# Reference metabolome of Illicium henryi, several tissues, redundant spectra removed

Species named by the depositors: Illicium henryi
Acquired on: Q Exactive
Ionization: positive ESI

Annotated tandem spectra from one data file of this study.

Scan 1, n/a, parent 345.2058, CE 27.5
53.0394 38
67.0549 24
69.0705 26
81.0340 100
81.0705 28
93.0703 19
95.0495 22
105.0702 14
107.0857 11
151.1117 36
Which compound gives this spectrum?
The ion is C21H29O4+. (p = 1.00).
Peak assignments: 53.0394 C4H5+; 67.0549 C5H7+; 69.0705 C5H9+; 81.0340 C5H5O+; 81.0705 C6H9+; 93.0703 C7H9+; 95.0495 C6H7O+; 105.0702 C8H9+; 107.0857 C8H11+; 151.1117 C10H15O+

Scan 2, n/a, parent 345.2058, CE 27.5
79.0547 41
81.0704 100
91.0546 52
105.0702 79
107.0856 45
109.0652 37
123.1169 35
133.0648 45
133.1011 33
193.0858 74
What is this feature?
The ion is C21H29O4+. (p = 1.00).
Peak assignments: 79.0547 C6H7+; 81.0704 C6H9+; 91.0546 C7H7+; 105.0702 C8H9+; 107.0856 C8H11+; 109.0652 C7H9O+; 123.1169 C9H15+; 133.0648 C9H9O+; 133.1011 C10H13+; 193.0858 C11H13O3+

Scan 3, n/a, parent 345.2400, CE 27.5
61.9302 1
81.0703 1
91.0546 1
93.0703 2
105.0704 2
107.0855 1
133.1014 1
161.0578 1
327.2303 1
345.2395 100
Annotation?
C20H34NaO3+; most likely C20H34O3 as [M+Na]+. No structure assigned. (p = 0.93).
Peak assignments: 81.0703 C6H9+; 91.0546 C7H7+; 93.0703 C7H9+; 105.0704 C8H9+; 107.0855 C8H11+; 133.1014 C10H13+; 161.0578 C8H10NaO2+; 327.2303 C20H32NaO2+ loss of H2O; 345.2395 C20H34NaO3+ (precursor)

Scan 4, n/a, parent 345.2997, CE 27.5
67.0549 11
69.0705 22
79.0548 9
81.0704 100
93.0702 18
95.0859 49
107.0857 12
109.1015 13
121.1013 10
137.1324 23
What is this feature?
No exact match. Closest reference: FA 18:1;O2 ([M+H]+ 315.2530), shifted by +30.0470 (+C2H6). Likely C20H40O4, observed as [M+H]+. The formula is firmer than the structure.
Peak assignments: 67.0549 C5H7+; 69.0705 C5H9+; 79.0548 C6H7+; 81.0704 C6H9+; 93.0702 C7H9+; 95.0859 C7H11+; 107.0857 C8H11+; 109.1015 C8H13+; 121.1013 C9H13+; 137.1324 C10H17+

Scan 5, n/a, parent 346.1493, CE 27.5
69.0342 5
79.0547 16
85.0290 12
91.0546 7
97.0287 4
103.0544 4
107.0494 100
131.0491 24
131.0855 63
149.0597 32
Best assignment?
C15H24NO8+; most likely C15H20O8 as [M+NH4]+. No structure assigned. (p = 0.99).
Peak assignments: 69.0342 C4H5O+; 79.0547 C6H7+; 85.0290 C4H5O2+; 91.0546 C7H7+; 103.0544 C8H7+; 107.0494 C7H7O+; 131.0491 C9H7O+; 131.0855 C10H11+; 149.0597 C9H9O2+

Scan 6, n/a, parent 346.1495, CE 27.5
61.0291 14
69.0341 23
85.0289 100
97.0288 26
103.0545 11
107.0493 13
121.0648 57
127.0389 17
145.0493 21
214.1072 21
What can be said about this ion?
The ion is C15H24NO8+. (p = 1.00).
Peak assignments: 61.0291 C2H5O2+; 69.0341 C4H5O+; 85.0289 C4H5O2+; 97.0288 C5H5O2+; 103.0545 C8H7+; 107.0493 C7H7O+; 121.0648 C8H9O+; 127.0389 C6H7O3+; 145.0493 C6H9O4+; 214.1072 C10H16NO4+

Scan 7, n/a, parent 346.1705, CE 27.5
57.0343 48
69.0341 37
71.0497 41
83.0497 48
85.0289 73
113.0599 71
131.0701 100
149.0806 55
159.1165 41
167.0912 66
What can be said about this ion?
C12H28NO10+; most likely C12H24O10 as [M+NH4]+. No structure assigned. Class: Fatty Acyls. (p = 0.97).
Peak assignments: 57.0343 C3H5O+; 69.0341 C4H5O+; 71.0497 C4H7O+; 83.0497 C5H7O+; 85.0289 C4H5O2+; 113.0599 C6H9O2+; 131.0701 C6H11O3+; 149.0806 C6H13O4+; 167.0912 C6H15O5+

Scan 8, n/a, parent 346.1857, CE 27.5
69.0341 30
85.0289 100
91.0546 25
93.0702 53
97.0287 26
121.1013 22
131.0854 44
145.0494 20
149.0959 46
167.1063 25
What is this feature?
Level 3: related to the [M+NH4]+ ion of Salidroside, OCC1OC(OCCc2ccc(O)cc2)C(O)C(O)C1O, with +C2H4 (+28.0313 Da). Ion C16H28NO7+, neutral C16H24O7. The link is tentative.
Peak assignments: 69.0341 C4H5O+; 85.0289 C4H5O2+; 91.0546 C7H7+; 93.0702 C7H9+; 97.0287 C5H5O2+; 121.1013 C9H13+; 131.0854 C10H11+; 149.0959 C10H13O+

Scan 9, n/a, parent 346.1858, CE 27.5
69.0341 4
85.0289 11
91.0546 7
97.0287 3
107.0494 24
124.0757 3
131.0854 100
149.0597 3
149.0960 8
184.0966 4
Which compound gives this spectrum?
C16H28NO7+; most likely C16H24O7 as [M+NH4]+. No structure assigned. (p = 0.96).
Peak assignments: 69.0341 C4H5O+; 85.0289 C4H5O2+; 91.0546 C7H7+; 107.0494 C7H7O+; 131.0854 C10H11+; 149.0960 C10H13O+
Chance of each structure for C16H24O7 [M+NH4]+: 0.06 CC(C)(O)c1ccc(COC2OC(CO)C(O)C(O)C2O)cc1; 0.05 CC(O)CC(OC1OC(CO)C(O)C(O)C1O)c1ccccc1 (in silico); 0.03 CC(CC(O)c1ccccc1)OC1OC(CO)C(O)C(O)C1O (in silico); 0.86 none of these

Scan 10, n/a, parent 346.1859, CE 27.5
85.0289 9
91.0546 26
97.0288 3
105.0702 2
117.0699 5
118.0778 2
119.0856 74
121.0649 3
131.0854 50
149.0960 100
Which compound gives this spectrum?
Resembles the [M+NH4]+ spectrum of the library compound (CC1=C(COC2OC(CO)C(O)C(O)C2O)C(C(CO)C(=O)O)CC1, m/z 380.1915); the precursor differs by -H2O2. That gives C16H24O7 ([M+NH4]+). Probably H2O2 fewer; the site is not known. The formula is firmer than the structure.
Peak assignments: 91.0546 C7H7+; 105.0702 C8H9+; 117.0699 C9H9+; 119.0856 C9H11+; 131.0854 C10H11+; 149.0960 C10H13O+

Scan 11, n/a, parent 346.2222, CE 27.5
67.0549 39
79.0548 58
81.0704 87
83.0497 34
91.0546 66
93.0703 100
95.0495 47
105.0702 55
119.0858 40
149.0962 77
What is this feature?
C17H32NO6+; most likely C17H28O6 as [M+NH4]+. No structure assigned. (p = 0.97).
Peak assignments: 67.0549 C5H7+; 79.0548 C6H7+; 81.0704 C6H9+; 83.0497 C5H7O+; 91.0546 C7H7+; 93.0703 C7H9+; 95.0495 C6H7O+; 105.0702 C8H9+; 119.0858 C9H11+; 149.0962 C10H13O+

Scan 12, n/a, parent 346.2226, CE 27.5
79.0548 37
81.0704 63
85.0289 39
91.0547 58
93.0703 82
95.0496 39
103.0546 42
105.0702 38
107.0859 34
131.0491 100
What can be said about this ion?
C17H32NO6+; most likely C17H28O6 as [M+NH4]+. No structure assigned. (p = 0.96).
Peak assignments: 79.0548 C6H7+; 81.0704 C6H9+; 85.0289 C4H5O2+; 91.0547 C7H7+; 93.0703 C7H9+; 95.0496 C6H7O+; 103.0546 C8H7+; 105.0702 C8H9+; 107.0859 C8H11+; 131.0491 C9H7O+

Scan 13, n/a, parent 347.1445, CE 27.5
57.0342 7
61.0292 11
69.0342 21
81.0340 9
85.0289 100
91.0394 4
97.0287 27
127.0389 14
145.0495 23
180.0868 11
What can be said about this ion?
C14H23N2O8+; most likely C14H19NO8 as [M+NH4]+. No structure assigned. Class: Organooxygen compounds. (p = 0.95).
Peak assignments: 57.0342 C3H5O+; 61.0292 C2H5O2+; 69.0342 C4H5O+; 81.0340 C5H5O+; 85.0289 C4H5O2+; 91.0394 C3H7O3+; 97.0287 C5H5O2+; 127.0389 C6H7O3+; 145.0495 C6H9O4+; 180.0868 C6H14NO5+
Chance of each structure for C14H19NO8 [M+NH4]+: 0.13 O=[N+]([O-])CCc1ccc(OC2OC(CO)C(O)C(O)C2O)cc1; 0.04 O=[N+]([O-])c1ccc(CCOC2OC(CO)C(O)C(O)C2O)cc1; 0.83 none of these

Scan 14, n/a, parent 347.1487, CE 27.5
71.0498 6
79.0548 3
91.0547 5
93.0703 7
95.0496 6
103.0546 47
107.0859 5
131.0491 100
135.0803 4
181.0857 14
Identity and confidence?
The ion is C19H23O6+. (p = 1.00).
Peak assignments: 71.0498 C4H7O+; 91.0547 C7H7+; 93.0703 C7H9+; 95.0496 C6H7O+; 103.0546 C8H7+; 107.0859 C8H11+; 131.0491 C9H7O+; 181.0857 C10H13O3+

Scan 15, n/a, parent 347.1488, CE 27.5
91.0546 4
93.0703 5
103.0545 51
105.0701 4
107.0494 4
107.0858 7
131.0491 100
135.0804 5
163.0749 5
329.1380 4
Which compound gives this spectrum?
The ion is C19H23O6+. (p = 1.00).
Peak assignments: 91.0546 C7H7+; 93.0703 C7H9+; 103.0545 C8H7+; 107.0858 C8H11+; 131.0491 C9H7O+; 135.0804 C9H11O+; 163.0749 C10H11O2+

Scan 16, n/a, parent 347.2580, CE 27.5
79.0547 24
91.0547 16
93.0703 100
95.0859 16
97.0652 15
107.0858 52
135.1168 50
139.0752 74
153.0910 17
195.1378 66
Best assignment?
The ion is C22H35O3+. (p = 0.99).
Peak assignments: 79.0547 C6H7+; 91.0547 C7H7+; 93.0703 C7H9+; 95.0859 C7H11+; 97.0652 C6H9O+; 107.0858 C8H11+; 135.1168 C10H15+; 139.0752 C8H11O2+; 153.0910 C9H13O2+; 195.1378 C12H19O2+

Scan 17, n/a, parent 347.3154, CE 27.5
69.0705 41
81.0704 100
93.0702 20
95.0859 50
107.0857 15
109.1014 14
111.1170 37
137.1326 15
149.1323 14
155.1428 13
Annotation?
C20H43O4+; most likely C20H42O4 as [M+H]+. No structure assigned. (p = 0.91).
Peak assignments: 69.0705 C5H9+; 81.0704 C6H9+; 93.0702 C7H9+; 95.0859 C7H11+; 107.0857 C8H11+; 109.1014 C8H13+; 111.1170 C8H15+; 137.1326 C10H17+; 149.1323 C11H17+; 155.1428 C10H19O+

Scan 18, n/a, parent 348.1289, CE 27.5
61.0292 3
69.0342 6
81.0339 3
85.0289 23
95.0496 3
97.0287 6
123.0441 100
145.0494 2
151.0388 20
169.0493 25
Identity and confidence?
C14H22NO9+; most likely C14H18O9 as [M+NH4]+. No structure assigned. Class: Organooxygen compounds. (p = 0.96).
Peak assignments: 69.0342 C4H5O+; 85.0289 C4H5O2+; 97.0287 C5H5O2+; 123.0441 C7H7O2+; 151.0388 C8H7O3+; 169.0493 C8H9O4+
Chance of each structure for C14H18O9 [M+NH4]+: 0.44 O=C(O)Cc1ccc(O)cc1OC1OC(CO)C(O)C(O)C1O; 0.17 Phenylacetic acid + 2O, O-Hex, O=C(O)Cc1cc(O)ccc1OC1OC(CO)C(O)C(O)C1O; 0.05 O=C(O)Cc1ccc(O)c(OC2OC(CO)C(O)C(O)C2O)c1; 0.34 none of these

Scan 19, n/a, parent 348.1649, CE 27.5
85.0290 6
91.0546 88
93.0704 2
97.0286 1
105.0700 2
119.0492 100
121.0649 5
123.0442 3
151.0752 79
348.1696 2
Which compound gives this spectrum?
C15H26NO8+; most likely C15H22O8 as [M+NH4]+. No structure assigned. (p = 0.99).
Peak assignments: 85.0290 C4H5O2+; 91.0546 C7H7+; 119.0492 C8H7O+; 121.0649 C8H9O+; 151.0752 C9H11O2+; 348.1696 C15H26NO8+ (precursor)

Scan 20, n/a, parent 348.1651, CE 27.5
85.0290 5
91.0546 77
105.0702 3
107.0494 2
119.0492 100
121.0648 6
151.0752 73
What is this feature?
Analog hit: Geniposide | COC(=O)C1=COC(OC2OC(CO)C(O)C(O)C2O)C2C(CO)=CCC12 | [M+NH4]+ | delta -58.0055 | -C2H2O2. So [M+NH4]+ of C15H22O8. The link is tentative.
Peak assignments: 85.0290 C4H5O2+; 91.0546 C7H7+; 105.0702 C8H9+; 107.0494 C7H7O+; 119.0492 C8H7O+; 121.0648 C8H9O+; 151.0752 C9H11O2+

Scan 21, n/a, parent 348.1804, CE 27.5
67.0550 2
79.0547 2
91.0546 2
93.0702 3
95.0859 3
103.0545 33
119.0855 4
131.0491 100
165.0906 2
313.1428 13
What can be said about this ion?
C19H26NO5+; most likely C19H22O5 as [M+NH4]+. No structure assigned. (p = 0.99).
Peak assignments: 103.0545 C8H7+; 119.0855 C9H11+; 131.0491 C9H7O+

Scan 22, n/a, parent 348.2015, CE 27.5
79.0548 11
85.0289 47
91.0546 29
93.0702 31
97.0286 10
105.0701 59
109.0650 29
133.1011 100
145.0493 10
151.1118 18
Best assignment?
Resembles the [M+NH4]+ spectrum of 2-(hydroxymethyl)-6-[4-(hydroxymethyl)-1-propan-2-ylcyclohex-3-en-1-yl]oxyoxane-3,4,5-triol (CC(C)C1(OC2OC(CO)C(O)C(O)C2O)CC=C(CO)CC1, m/z 350.2173); the precursor differs by -H2. Likely C16H26O7, observed as [M+NH4]+. Treat the relationship as a lead only.
Peak assignments: 79.0548 C6H7+; 85.0289 C4H5O2+; 91.0546 C7H7+; 93.0702 C7H9+; 97.0286 C5H5O2+; 105.0701 C8H9+; 133.1011 C10H13+; 145.0493 C6H9O4+; 151.1118 C10H15O+

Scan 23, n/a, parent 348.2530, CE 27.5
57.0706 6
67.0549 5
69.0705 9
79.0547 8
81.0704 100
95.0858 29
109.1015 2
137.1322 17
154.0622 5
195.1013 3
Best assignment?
The ion is C21H34NO3+. (p = 1.00).
Peak assignments: 57.0706 C4H9+; 67.0549 C5H7+; 69.0705 C5H9+; 79.0547 C6H7+; 81.0704 C6H9+; 95.0858 C7H11+; 137.1322 C10H17+

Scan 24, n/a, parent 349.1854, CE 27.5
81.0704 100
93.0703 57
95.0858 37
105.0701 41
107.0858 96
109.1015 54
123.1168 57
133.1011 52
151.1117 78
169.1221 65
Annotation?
C16H29O8+; most likely C16H28O8 as [M+H]+. No structure assigned. (p = 0.93).
Peak assignments: 81.0704 C6H9+; 93.0703 C7H9+; 95.0858 C7H11+; 105.0701 C8H9+; 107.0858 C8H11+; 109.1015 C8H13+; 123.1168 C9H15+; 133.1011 C10H13+; 151.1117 C10H15O+; 169.1221 C10H17O2+

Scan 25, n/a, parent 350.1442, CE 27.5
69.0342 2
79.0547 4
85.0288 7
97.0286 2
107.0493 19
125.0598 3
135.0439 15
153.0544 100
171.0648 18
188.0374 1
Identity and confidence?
C14H24NO9+; most likely C14H20O9 as [M+NH4]+. No structure assigned. (p = 0.97).
Peak assignments: 85.0288 C4H5O2+; 107.0493 C7H7O+; 135.0439 C8H7O2+; 153.0544 C8H9O3+; 171.0648 C8H11O4+
Chance of each structure for C14H20O9 [M+NH4]+: 0.06 OCC1OC(OCCc2cc(O)c(O)c(O)c2)C(O)C(O)C1O; 0.05 OCCc1cc(O)c(OC2OC(CO)C(O)C(O)C2O)c(O)c1 (in silico); 0.89 none of these

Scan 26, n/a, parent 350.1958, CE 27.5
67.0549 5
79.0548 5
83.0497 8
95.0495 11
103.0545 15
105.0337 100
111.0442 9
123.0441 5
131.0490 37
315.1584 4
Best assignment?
C19H28NO5+; most likely C19H24O5 as [M+NH4]+. No structure assigned. Class: Benzene and substituted derivatives. (p = 0.98).
Peak assignments: 67.0549 C5H7+; 79.0548 C6H7+; 83.0497 C5H7O+; 95.0495 C6H7O+; 103.0545 C8H7+; 105.0337 C7H5O+; 111.0442 C6H7O2+; 123.0441 C7H7O2+; 131.0490 C9H7O+

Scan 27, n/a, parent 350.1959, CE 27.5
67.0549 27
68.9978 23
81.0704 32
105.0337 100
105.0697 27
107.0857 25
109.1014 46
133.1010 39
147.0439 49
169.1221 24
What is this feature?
Ion formula probably C19H28NO5+. (p = 0.80).
Peak assignments: 67.0549 C5H7+; 68.9978 C3HO2+; 81.0704 C6H9+; 105.0337 C7H5O+; 105.0697 C8H9+; 107.0857 C8H11+; 109.1014 C8H13+; 133.1010 C10H13+; 147.0439 C9H7O2+; 169.1221 C10H17O2+

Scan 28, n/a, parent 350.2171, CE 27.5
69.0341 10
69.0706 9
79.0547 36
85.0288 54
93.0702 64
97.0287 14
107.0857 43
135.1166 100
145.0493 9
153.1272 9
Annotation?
C16H32NO7+; most likely C16H28O7 as [M+NH4]+. No structure assigned. (p = 0.99).
Peak assignments: 69.0341 C4H5O+; 69.0706 C5H9+; 79.0547 C6H7+; 85.0288 C4H5O2+; 93.0702 C7H9+; 97.0287 C5H5O2+; 107.0857 C8H11+; 135.1166 C10H15+; 145.0493 C6H9O4+; 153.1272 C10H17O+

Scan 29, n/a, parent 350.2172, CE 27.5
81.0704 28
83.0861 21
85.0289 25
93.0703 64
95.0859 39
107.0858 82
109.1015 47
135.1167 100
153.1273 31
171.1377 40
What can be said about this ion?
C16H32NO7+; most likely C16H28O7 as [M+NH4]+. No structure assigned. (p = 0.97).
Peak assignments: 81.0704 C6H9+; 83.0861 C6H11+; 85.0289 C4H5O2+; 93.0703 C7H9+; 95.0859 C7H11+; 107.0858 C8H11+; 109.1015 C8H13+; 135.1167 C10H15+; 153.1273 C10H17O+; 171.1377 C10H19O2+

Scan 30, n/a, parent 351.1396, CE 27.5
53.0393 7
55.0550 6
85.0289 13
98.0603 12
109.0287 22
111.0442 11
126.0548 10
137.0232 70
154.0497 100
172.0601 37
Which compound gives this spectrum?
C13H23N2O9+; most likely C13H19NO9 as [M+NH4]+. No structure assigned. Class: Organooxygen compounds. (p = 0.99).
Peak assignments: 53.0393 C4H5+; 55.0550 C4H7+; 85.0289 C4H5O2+; 98.0603 C5H8NO+; 109.0287 C6H5O2+; 111.0442 C6H7O2+; 126.0548 C6H8NO2+; 137.0232 C7H5O3+; 154.0497 C7H8NO3+; 172.0601 C7H10NO4+

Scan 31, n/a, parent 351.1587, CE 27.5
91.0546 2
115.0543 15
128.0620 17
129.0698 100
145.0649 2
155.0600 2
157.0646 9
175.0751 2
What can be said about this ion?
Formula only (level 4): ion C22H23O4+; adduct uncertain.
Peak assignments: 115.0543 C9H7+; 128.0620 C10H8+•; 129.0698 C10H9+; 157.0646 C11H9O+

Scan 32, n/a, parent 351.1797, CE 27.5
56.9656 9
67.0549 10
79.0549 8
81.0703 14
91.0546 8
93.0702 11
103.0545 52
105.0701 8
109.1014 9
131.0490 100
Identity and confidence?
C19H27O6+; most likely C19H26O6 as [M+H]+. No structure assigned. (p = 0.71).
Peak assignments: 67.0549 C5H7+; 79.0549 C6H7+; 81.0703 C6H9+; 91.0546 C7H7+; 93.0702 C7H9+; 103.0545 C8H7+; 105.0701 C8H9+; 109.1014 C8H13+; 131.0490 C9H7O+

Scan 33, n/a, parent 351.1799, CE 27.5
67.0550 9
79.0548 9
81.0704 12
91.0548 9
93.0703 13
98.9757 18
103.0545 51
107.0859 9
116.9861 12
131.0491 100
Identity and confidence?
C19H27O6+; most likely C19H26O6 as [M+H]+. No structure assigned. (p = 0.71).
Peak assignments: 67.0550 C5H7+; 79.0548 C6H7+; 81.0704 C6H9+; 91.0548 C7H7+; 93.0703 C7H9+; 103.0545 C8H7+; 107.0859 C8H11+; 131.0491 C9H7O+

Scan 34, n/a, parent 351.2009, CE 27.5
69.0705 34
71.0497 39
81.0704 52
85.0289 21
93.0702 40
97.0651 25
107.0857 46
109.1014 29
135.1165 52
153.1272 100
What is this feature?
C16H31O8+; most likely C16H30O8 as [M+H]+. No structure assigned. (p = 0.98).
Peak assignments: 69.0705 C5H9+; 71.0497 C4H7O+; 81.0704 C6H9+; 85.0289 C4H5O2+; 93.0702 C7H9+; 97.0651 C6H9O+; 107.0857 C8H11+; 109.1014 C8H13+; 135.1165 C10H15+; 153.1272 C10H17O+

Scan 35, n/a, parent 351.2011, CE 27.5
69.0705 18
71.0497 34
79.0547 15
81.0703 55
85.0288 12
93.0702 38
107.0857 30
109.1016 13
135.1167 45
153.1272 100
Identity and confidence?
C16H31O8+; most likely C16H30O8 as [M+H]+. No structure assigned. (p = 0.72).
Peak assignments: 69.0705 C5H9+; 71.0497 C4H7O+; 79.0547 C6H7+; 81.0703 C6H9+; 85.0288 C4H5O2+; 93.0702 C7H9+; 107.0857 C8H11+; 109.1016 C8H13+; 135.1167 C10H15+; 153.1272 C10H17O+

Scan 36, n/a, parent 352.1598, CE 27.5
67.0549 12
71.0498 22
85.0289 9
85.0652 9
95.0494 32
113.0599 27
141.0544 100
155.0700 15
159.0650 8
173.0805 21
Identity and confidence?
C14H26NO9+; most likely C14H22O9 as [M+NH4]+. No structure assigned. (p = 0.99).
Peak assignments: 67.0549 C5H7+; 71.0498 C4H7O+; 85.0289 C4H5O2+; 85.0652 C5H9O+; 95.0494 C6H7O+; 113.0599 C6H9O2+; 141.0544 C7H9O3+; 155.0700 C8H11O3+; 159.0650 C7H11O4+; 173.0805 C8H13O4+

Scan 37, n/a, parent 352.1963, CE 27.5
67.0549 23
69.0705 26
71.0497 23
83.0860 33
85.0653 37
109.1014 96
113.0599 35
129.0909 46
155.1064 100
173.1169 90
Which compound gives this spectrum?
C15H30NO8+; most likely C15H26O8 as [M+NH4]+. No structure assigned. (p = 0.99).
Peak assignments: 67.0549 C5H7+; 69.0705 C5H9+; 71.0497 C4H7O+; 83.0860 C6H11+; 85.0653 C5H9O+; 109.1014 C8H13+; 113.0599 C6H9O2+; 129.0909 C7H13O2+; 155.1064 C9H15O2+; 173.1169 C9H17O3+

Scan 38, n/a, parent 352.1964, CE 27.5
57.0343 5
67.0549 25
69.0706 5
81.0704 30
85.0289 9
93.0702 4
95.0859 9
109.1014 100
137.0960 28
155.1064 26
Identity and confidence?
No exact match. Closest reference: [(2S,3R,4S,5S,6R)-3,4,5-trihydroxy-6-(hydroxymethyl)oxan-2-yl] (2E,6E)-8-hydroxy-2,6-dimethylocta-2,6-dienoate, CC(=CCO)CCC=C(C)C(=O)OC1OC(CO)C(O)C(O)C1O ([M+NH4]+ 364.1966), shifted by -12.0000 (-C). So [M+NH4]+ of C15H26O8. The scaffold is a hypothesis.
Peak assignments: 57.0343 C3H5O+; 67.0549 C5H7+; 69.0706 C5H9+; 81.0704 C6H9+; 85.0289 C4H5O2+; 93.0702 C7H9+; 95.0859 C7H11+; 109.1014 C8H13+; 137.0960 C9H13O+; 155.1064 C9H15O2+
